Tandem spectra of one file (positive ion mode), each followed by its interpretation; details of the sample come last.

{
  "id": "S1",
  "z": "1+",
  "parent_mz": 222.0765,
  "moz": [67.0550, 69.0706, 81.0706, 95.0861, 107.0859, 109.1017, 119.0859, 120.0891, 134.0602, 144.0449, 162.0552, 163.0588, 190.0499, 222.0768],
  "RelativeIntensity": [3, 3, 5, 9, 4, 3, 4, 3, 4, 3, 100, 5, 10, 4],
  "annotation": ["", "", "C6H9+", "", "", "", "", "", "C8H8NO+", "", "C9H8NO2+", "", "C10H8NO3+", "C11H12NO4+ (precursor)"]
}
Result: Ion C11H12NO4+, likely [M+H]+ of C11H11NO4; structure open. tR 188 s. CE 40.
Ranked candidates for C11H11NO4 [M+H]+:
- 0.12 Methyl 5-hydroxyoxindole-3-acetate, COC(=O)CC1C(=O)Nc2ccc(O)cc21
- 0.88 none of these

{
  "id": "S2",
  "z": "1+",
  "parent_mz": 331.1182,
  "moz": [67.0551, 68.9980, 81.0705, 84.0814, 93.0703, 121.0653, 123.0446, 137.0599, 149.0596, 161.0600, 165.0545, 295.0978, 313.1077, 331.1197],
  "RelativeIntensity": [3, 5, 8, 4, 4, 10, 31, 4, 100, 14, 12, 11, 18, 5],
  "annotation": ["", "C3HO2+", "C6H9+", "", "", "C8H9O+", "C7H7O2+", "", "C9H9O2+", "C10H9O2+", "C9H9O3+", "C18H15O4+", "C18H17O5+", "C18H19O6+ (precursor)"]
}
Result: Ion C18H19O6+, likely [M+H]+ of C18H18O6; structure open. tR 190 s. CE 40.
Ranked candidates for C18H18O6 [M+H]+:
- 0.13 3,4-bis[(3,4-dihydroxyphenyl)methyl]oxolan-2-one, O=C1OCC(Cc2ccc(O)c(O)c2)C1Cc1ccc(O)c(O)c1
- 0.06 O=C1OCC(Cc2cc(O)cc(O)c2)C1Cc1cc(O)cc(O)c1 (in silico)
- 0.81 none of these

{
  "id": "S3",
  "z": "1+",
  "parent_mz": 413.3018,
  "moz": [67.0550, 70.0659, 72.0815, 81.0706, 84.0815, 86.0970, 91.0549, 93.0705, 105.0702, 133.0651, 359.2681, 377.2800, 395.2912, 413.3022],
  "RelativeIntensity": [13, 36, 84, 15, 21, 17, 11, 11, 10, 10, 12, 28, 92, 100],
  "annotation": ["C5H7+", "C4H8N+", "C4H10N+", "C6H9+", "C5H10N+", "C5H12N+", "C7H7+", "C7H9+", "C8H9+", "C9H9O+", "", "C22H37N2O3+", "C22H39N2O4+", "C22H41N2O5+ (precursor)"]
}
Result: Ion C22H41N2O5+, likely [M+H]+ of C22H40N2O5; structure open. tR 190 s. CE 40.
Ranked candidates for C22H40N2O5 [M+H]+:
- 0.15 CCCCCC(O)C=CC1OC(O)CC(O)C1CC=CCC(=O)NCCCCN (in silico)
- 0.85 none of these

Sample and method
Species: Mus musculus
Acquired on: ABI Sciex 5600 TripleTOF
Study design: Ovariectomized mice were given irisin or saline, with sham-operated mice as controls, to test effects on bone repair and gut protection. Fecal metabolomics was run on mice.
This injection: treatment: ovariectomy plus saline injection; material: Feces; chromatography: Reversed phase; ACQUITY UPLC BEH C18 (100 x 2.1mm,1.7um); sample source: feces
Title: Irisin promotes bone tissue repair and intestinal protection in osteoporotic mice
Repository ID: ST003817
